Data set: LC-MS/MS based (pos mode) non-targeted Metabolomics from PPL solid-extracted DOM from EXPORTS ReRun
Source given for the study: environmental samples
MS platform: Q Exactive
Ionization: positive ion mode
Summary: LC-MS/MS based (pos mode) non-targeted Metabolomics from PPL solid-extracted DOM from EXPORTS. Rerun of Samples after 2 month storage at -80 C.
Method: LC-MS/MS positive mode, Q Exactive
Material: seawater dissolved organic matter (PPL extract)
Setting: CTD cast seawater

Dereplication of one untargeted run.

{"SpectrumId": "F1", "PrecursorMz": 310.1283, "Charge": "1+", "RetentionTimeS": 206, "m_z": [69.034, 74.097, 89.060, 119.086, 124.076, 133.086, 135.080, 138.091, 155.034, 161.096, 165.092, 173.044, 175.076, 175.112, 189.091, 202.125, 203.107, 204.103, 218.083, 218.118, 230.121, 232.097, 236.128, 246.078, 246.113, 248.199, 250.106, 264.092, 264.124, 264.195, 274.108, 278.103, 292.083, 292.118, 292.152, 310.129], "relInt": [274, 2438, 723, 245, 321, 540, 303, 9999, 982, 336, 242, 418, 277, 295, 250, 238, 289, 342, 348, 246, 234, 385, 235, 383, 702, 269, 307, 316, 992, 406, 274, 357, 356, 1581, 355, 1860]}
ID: Composition C15H20NO6+; not identified further.
Peak formulas, by exact mass: 310.129 C15H20NO6+ precursor; 292.118 C15H18NO5+ (loss of H2O); 264.124 C14H18NO4+ (loss of CH2O2); 246.113 C14H16NO3+ (loss of CH2O2 + H2O); 173.044 C7H9O5+; 155.034 C7H7O4+; 138.091 C8H12NO+; 133.086 C6H13O3+; 89.060 C4H9O2+; 74.097 C4H12N+

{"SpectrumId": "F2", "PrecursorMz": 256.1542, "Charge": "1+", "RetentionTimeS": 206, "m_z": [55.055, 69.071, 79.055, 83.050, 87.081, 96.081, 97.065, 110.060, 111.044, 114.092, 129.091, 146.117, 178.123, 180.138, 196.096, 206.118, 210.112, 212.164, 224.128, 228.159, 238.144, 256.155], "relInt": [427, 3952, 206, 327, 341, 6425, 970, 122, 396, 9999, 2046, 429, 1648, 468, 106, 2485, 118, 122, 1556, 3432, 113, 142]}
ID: Composition C13H22NO4+; not identified further. Class: Fatty Acyls.
Peak formulas, by exact mass: 256.155 C13H22NO4+ precursor; 228.159 C12H22NO3+ (loss of CO); 224.128 C12H18NO3+ (loss of CH4O); 206.118 C12H16NO2+ (loss of CH6O2); 180.138 C11H18NO+ (loss of C2H4O3); 178.123 C11H16NO+ (loss of C2H6O3); 146.117 C7H16NO2+; 129.091 C7H13O2+; 114.092 C6H12NO+; 97.065 C6H9O+; 96.081 C6H10N+; 69.071 C5H9+; 55.055 C4H7+

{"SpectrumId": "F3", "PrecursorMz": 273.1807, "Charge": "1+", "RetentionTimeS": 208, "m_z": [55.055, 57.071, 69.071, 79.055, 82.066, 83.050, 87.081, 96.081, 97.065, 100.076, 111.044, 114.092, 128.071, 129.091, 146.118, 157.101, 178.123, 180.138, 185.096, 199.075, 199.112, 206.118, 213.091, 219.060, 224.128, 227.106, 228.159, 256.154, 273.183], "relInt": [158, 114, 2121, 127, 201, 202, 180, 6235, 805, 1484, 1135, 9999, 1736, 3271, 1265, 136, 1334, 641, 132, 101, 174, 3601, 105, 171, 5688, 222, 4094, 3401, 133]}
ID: Ion C13H25N2O4+, likely [M+H]+ of C13H24N2O4; structure open. Class: Fatty Acyls.
Structure candidates for C13H24N2O4 [M+H]+, most likely first: 0.19 COC(=O)CCCCCNC(=O)CCCCC(N)=O (in silico); 0.81 none of these
Peak formulas, by exact mass: 273.183 C13H25N2O4+ precursor; 256.154 C13H22NO4+ (loss of NH3); 228.159 C12H22NO3+ (loss of CH3NO); 224.128 C12H18NO3+ (loss of CH7NO); 206.118 C12H16NO2+ (loss of CH9NO2); 180.138 C11H18NO+ (loss of C2H7NO3); 178.123 C11H16NO+ (loss of C2H9NO3); 146.118 C7H16NO2+; 129.091 C7H13O2+; 128.071 C6H10NO2+; 114.092 C6H12NO+; 111.044 C6H7O2+; 100.076 C5H10NO+; 97.065 C6H9O+; 96.081 C6H10N+; 69.071 C5H9+

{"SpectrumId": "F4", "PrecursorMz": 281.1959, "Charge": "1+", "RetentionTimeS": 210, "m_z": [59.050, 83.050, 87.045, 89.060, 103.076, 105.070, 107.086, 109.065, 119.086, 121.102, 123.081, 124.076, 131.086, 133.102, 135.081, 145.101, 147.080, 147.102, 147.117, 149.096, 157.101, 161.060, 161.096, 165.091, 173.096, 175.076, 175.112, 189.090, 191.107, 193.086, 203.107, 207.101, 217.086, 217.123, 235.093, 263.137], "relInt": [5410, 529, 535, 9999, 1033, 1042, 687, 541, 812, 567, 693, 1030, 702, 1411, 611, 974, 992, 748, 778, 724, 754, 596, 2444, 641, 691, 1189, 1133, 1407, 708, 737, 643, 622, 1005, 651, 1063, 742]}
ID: Ion C13H29O6+, likely [M+H]+ of C13H28O6; structure open.
Peak formulas, by exact mass: 165.091 C10H13O2+; 149.096 C10H13O+; 147.117 C11H15+; 147.102 C7H15O3+; 147.080 C10H11O+; 145.101 C11H13+; 135.081 C9H11O+; 133.102 C10H13+; 131.086 C10H11+; 123.081 C8H11O+; 121.102 C9H13+; 119.086 C9H11+; 109.065 C7H9O+; 107.086 C8H11+; 105.070 C8H9+; 103.076 C5H11O2+; 89.060 C4H9O2+; 87.045 C4H7O2+; 83.050 C5H7O+; 59.050 C3H7O+

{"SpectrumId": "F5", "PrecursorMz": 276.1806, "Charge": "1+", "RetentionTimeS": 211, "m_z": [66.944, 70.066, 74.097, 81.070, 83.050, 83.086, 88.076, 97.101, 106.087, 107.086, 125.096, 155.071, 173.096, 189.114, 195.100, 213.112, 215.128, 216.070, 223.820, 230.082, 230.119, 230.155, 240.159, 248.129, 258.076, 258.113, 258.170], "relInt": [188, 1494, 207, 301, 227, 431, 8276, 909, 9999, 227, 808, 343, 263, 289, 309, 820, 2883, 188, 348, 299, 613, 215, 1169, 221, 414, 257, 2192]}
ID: Ion C13H26NO5+, likely [M+H]+ of C13H25NO5; structure open.
Structure candidates for C13H25NO5 [M+H]+, most likely first: 0.19 O=C(O)CCCCCCCC(=O)OCCNCCO (in silico); 0.05 O=C(O)CCCCCCCC(=O)N(CCO)CCO (in silico); 0.76 none of these
Peak formulas, by exact mass: 258.170 C13H24NO4+ (loss of H2O); 215.128 C11H19O4+ (loss of C2H7NO); 125.096 C8H13O+; 106.087 C4H12NO2+; 97.101 C7H13+; 88.076 C4H10NO+; 83.086 C6H11+; 70.066 C4H8N+

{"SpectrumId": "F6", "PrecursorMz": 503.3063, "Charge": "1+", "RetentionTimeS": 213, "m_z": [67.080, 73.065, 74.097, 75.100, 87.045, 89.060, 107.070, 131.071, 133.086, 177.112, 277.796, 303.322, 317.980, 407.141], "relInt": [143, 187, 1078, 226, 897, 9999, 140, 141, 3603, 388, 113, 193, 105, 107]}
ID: undecaethylene glycol, C22H46O12, [M+H]+, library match (level 2). SMILES OCCOCCOCCOCCOCCOCCOCCOCCOCCOCCOCCO Regioisomers cannot be ruled out by MS2. Belongs to Organic oxygen compounds / Organooxygen compounds.
Peak formulas, by exact mass: 177.112 C8H17O4+ (piece *CCOCCOCCOCCO); 133.086 C6H13O3+ (piece *CCOCCOCCO); 131.071 C6H11O3+; 107.070 C4H11O3+ (piece *OCCOCCO); 89.060 C4H9O2+ (piece *CCOCCO); 87.045 C4H7O2+

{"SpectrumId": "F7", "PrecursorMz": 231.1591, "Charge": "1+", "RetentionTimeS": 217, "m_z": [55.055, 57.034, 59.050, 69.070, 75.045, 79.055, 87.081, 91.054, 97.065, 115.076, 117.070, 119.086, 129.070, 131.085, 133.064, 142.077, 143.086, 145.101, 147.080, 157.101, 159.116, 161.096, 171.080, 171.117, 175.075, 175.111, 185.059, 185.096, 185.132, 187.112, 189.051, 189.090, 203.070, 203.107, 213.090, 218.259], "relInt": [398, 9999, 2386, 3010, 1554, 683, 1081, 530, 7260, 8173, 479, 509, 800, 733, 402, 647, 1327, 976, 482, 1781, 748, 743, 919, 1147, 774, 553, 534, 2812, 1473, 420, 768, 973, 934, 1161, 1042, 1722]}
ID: Composition C12H23O4+; not identified further.
Peak formulas, by exact mass: 147.080 C10H11O+ (loss of C2H12O3); 145.101 C11H13+ (loss of CH10O4); 143.086 C11H11+ (loss of CH12O4); 133.064 C9H9O+ (loss of C3H14O3); 131.085 C10H11+; 129.070 C10H9+; 119.086 C9H11+; 117.070 C9H9+; 115.076 C6H11O2+; 97.065 C6H9O+; 91.054 C7H7+; 87.081 C5H11O+; 79.055 C6H7+; 75.045 C3H7O2+; 69.070 C5H9+; 59.050 C3H7O+; 57.034 C3H5O+

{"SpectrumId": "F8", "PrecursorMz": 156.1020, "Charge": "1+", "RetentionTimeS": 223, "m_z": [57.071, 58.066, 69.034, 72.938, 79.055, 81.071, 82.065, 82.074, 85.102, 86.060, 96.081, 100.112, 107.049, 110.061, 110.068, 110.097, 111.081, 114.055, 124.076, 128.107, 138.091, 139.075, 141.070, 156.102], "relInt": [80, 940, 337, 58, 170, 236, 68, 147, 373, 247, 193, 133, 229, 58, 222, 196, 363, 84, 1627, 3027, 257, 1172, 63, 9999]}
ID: Composition C8H14NO2+; not identified further.
Peak formulas, by exact mass: 156.102 C8H14NO2+ precursor; 139.075 C8H11O2+ (loss of NH3); 138.091 C8H12NO+ (loss of H2O); 128.107 C7H14NO+ (loss of CO); 124.076 C7H10NO+ (loss of CH4O); 111.081 C7H11O+ (loss of CH3NO); 110.097 C7H12N+ (loss of CH2O2); 107.049 C7H7O+ (loss of CH7NO); 100.112 C6H14N+ (loss of C2O2); 96.081 C6H10N+ (loss of C2H4O2); 86.060 C4H8NO+ (loss of C4H6O); 85.102 C6H13+ (loss of C2HNO2); 81.071 C6H9+ (loss of C2H5NO2); 79.055 C6H7+ (loss of C2H7NO2); 69.034 C4H5O+ (loss of C4H9NO); 58.066 C3H8N+ (loss of C5H6O2)

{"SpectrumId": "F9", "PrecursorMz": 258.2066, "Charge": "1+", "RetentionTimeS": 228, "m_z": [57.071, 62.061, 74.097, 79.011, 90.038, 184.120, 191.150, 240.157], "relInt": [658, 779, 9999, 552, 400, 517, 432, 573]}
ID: Composition C14H28NO3+; not identified further.
Peak formulas, by exact mass: 74.097 C4H12N+; 62.061 C2H8NO+; 57.071 C4H9+

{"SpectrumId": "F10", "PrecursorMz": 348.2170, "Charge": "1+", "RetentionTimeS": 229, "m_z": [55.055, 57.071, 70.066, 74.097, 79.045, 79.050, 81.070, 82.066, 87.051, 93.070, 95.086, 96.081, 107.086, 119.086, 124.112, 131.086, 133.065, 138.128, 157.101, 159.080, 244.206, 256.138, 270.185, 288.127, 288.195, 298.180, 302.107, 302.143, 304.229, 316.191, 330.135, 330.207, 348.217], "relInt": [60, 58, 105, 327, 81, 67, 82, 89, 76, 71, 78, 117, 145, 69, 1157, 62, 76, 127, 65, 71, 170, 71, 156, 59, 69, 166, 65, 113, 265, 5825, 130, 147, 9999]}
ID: Ion C20H30NO4+, likely [M+H]+ of C20H29NO4; structure open.
Peak formulas, by exact mass: 348.217 C20H30NO4+ precursor; 316.191 C19H26NO3+ (loss of CH4O); 304.229 C19H30NO2+ (loss of CO2); 124.112 C8H14N+; 74.097 C4H12N+

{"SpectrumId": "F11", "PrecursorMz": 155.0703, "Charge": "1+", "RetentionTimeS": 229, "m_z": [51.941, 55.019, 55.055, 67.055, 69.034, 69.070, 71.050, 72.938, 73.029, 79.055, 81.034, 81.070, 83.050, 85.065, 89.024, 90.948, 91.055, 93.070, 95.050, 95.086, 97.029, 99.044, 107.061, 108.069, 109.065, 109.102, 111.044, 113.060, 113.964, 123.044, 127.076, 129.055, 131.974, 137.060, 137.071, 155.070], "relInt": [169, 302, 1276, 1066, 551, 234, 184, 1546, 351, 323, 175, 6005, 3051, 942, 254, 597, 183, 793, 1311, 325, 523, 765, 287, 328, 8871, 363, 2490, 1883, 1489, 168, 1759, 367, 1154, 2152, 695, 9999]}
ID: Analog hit: 2-(hydroxymethyl)benzoic acid | O=C(O)c1ccccc1CO | [M+H]+ | delta +2.0157 | +H2. Likely C8H10O3, observed as [M+H]+. Treat the relationship as a lead only.
Peak formulas, by exact mass: 155.070 C8H11O3+ precursor; 137.060 C8H9O2+ (loss of H2O); 127.076 C7H11O2+ (loss of CO); 123.044 C7H7O2+ (loss of CH4O); 113.060 C6H9O2+ (loss of C2H2O); 111.044 C6H7O2+ (loss of C2H4O); 109.065 C7H9O+ (loss of CH2O2); 99.044 C5H7O2+ (loss of C3H4O); 97.029 C5H5O2+ (loss of C3H6O); 95.050 C6H7O+ (loss of C2H4O2); 93.070 C7H9+ (loss of CH2O3); 91.055 C7H7+ (loss of CH2O2 + H2O); 85.065 C5H9O+ (loss of C3H2O2); 83.050 C5H7O+ (loss of C3H4O2); 81.070 C6H9+ (loss of C2H2O3); 81.034 C5H5O+ (loss of C3H6O2); 79.055 C6H7+ (loss of C2H4O3); 73.029 C3H5O2+ (loss of C5H6O); 71.050 C4H7O+ (loss of C4H4O2); 69.070 C5H9+ (loss of C3H2O3); 69.034 C4H5O+ (loss of C4H6O2); 67.055 C5H7+ (loss of C3H4O3); 55.055 C4H7+; 55.019 C3H3O+

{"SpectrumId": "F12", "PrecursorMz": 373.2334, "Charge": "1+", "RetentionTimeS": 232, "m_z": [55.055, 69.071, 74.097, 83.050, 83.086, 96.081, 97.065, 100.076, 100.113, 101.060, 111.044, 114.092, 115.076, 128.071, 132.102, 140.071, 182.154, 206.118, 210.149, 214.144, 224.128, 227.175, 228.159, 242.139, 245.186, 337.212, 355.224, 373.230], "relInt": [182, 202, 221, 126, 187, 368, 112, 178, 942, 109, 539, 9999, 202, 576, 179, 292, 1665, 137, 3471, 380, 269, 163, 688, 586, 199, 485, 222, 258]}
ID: Composition C18H33N2O6+; not identified further. Class: Carboxylic acids and derivatives.
Peak formulas, by exact mass: 337.212 C18H29N2O4+ (loss of 2 H2O); 242.139 C12H20NO4+; 228.159 C12H22NO3+; 210.149 C12H20NO2+; 182.154 C11H20NO+; 128.071 C6H10NO2+; 114.092 C6H12NO+; 111.044 C6H7O2+; 100.113 C6H14N+

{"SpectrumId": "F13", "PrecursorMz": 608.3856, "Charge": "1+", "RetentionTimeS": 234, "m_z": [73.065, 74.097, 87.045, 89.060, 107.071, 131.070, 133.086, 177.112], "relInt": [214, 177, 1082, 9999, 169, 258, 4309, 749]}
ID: [M+NH4]+ of C26H54O14: HO-PEG13-OH, OCCOCCOCCOCCOCCOCCOCCOCCOCCOCCOCCOCCOCCO. Class: Organooxygen compounds.
Structure candidates for C26H54O14 [M+NH4]+, most likely first: 0.97 HO-PEG13-OH, OCCOCCOCCOCCOCCOCCOCCOCCOCCOCCOCCOCCOCCO; 0.03 none of these
Peak formulas, by exact mass: 177.112 C8H17O4+ (piece *CCOCCOCCOCCO); 133.086 C6H13O3+ (piece *CCOCCOCCO); 89.060 C4H9O2+ (piece *CCOCCO); 87.045 C4H7O2+

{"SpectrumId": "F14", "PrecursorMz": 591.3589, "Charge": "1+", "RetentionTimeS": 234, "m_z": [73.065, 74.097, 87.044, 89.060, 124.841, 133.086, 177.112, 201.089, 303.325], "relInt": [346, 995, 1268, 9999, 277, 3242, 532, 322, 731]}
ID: [M+H]+ of C26H54O14: HO-PEG13-OH, OCCOCCOCCOCCOCCOCCOCCOCCOCCOCCOCCOCCOCCO. Class: Organooxygen compounds.
Structure candidates for C26H54O14 [M+H]+, most likely first: 0.95 HO-PEG13-OH, OCCOCCOCCOCCOCCOCCOCCOCCOCCOCCOCCOCCOCCO; 0.05 none of these
Peak formulas, by exact mass: 133.086 C6H13O3+ (piece *CCOCCOCCO); 89.060 C4H9O2+ (piece *CCOCCO); 87.044 C4H7O2+

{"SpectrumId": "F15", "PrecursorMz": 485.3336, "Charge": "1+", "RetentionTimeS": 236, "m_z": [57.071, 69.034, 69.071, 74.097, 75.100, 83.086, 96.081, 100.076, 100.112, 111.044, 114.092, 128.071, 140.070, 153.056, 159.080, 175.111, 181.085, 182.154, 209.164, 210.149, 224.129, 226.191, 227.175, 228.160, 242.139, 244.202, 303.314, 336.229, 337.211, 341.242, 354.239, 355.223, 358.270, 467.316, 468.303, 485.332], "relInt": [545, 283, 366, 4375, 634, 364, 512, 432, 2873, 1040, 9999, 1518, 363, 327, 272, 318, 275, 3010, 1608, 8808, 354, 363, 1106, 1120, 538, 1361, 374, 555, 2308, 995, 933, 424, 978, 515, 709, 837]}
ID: Ion C24H45N4O6+, likely [M+H]+ of C24H44N4O6; structure open. Class: Fatty Acyls.
Peak formulas, by exact mass: 485.332 C24H45N4O6+ precursor; 355.223 C18H31N2O5+; 336.229 C18H30N3O3+; 244.202 C12H26N3O2+; 242.139 C12H20NO4+; 228.160 C12H22NO3+; 227.175 C12H23N2O2+; 210.149 C12H20NO2+; 209.164 C12H21N2O+; 182.154 C11H20NO+; 128.071 C6H10NO2+; 114.092 C6H12NO+; 111.044 C6H7O2+; 100.112 C6H14N+; 100.076 C5H10NO+; 96.081 C6H10N+; 74.097 C4H12N+; 57.071 C4H9+

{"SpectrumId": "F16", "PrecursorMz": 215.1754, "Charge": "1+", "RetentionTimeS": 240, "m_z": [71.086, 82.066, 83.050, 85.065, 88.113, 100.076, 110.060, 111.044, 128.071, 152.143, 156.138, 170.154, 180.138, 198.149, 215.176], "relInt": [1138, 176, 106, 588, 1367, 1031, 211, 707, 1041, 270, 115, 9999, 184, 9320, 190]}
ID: Ion C11H23N2O2+, likely [M+H]+ of C11H22N2O2; structure open. Class: Fatty Acyls.
Structure candidates for C11H22N2O2 [M+H]+, most likely first: 0.38 N'-pentylhexanediamide, CCCCCNC(=O)CCCCC(N)=O; 0.07 CCC(C)CNC(=O)CCCCC(N)=O (in silico); 0.04 N'-(3-methylbutyl)hexanediamide, CC(C)CCNC(=O)CCCCC(N)=O; 0.51 none of these
Peak formulas, by exact mass: 215.176 C11H23N2O2+ precursor; 198.149 C11H20NO2+ (loss of NH3); 170.154 C10H20NO+ (loss of CH3NO); 128.071 C6H10NO2+ (loss of C5H13N); 111.044 C6H7O2+; 100.076 C5H10NO+; 88.113 C5H14N+; 85.065 C5H9O+; 71.086 C5H11+

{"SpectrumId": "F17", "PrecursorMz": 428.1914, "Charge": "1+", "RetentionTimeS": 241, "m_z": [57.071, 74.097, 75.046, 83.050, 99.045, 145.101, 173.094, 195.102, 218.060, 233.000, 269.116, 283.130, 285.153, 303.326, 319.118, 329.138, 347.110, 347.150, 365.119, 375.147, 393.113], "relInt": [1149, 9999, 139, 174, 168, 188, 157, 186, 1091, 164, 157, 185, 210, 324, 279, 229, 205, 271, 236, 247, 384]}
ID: Composition C20H30NO9+; not identified further. Another ion of the same compound would help confirm this.
Peak formulas, by exact mass: 218.060 C15H8NO+; 57.071 C4H9+

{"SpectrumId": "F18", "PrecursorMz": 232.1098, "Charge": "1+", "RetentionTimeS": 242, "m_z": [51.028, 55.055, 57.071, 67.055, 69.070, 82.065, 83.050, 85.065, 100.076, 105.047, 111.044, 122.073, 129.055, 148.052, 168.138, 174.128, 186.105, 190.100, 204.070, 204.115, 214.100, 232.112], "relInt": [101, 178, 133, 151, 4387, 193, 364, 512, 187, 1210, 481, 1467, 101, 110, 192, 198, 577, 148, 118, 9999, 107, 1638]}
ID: Composition C11H19ClNO2+; not identified further.
Peak formulas, by exact mass: 232.112 C11H19ClNO2+ precursor; 204.115 C10H19ClNO+ (loss of CO); 186.105 C10H17ClN+ (loss of CH2O2); 122.073 C5H13ClN+; 111.044 C6H7O2+; 105.047 C5H10Cl+; 85.065 C5H9O+; 69.070 C5H9+
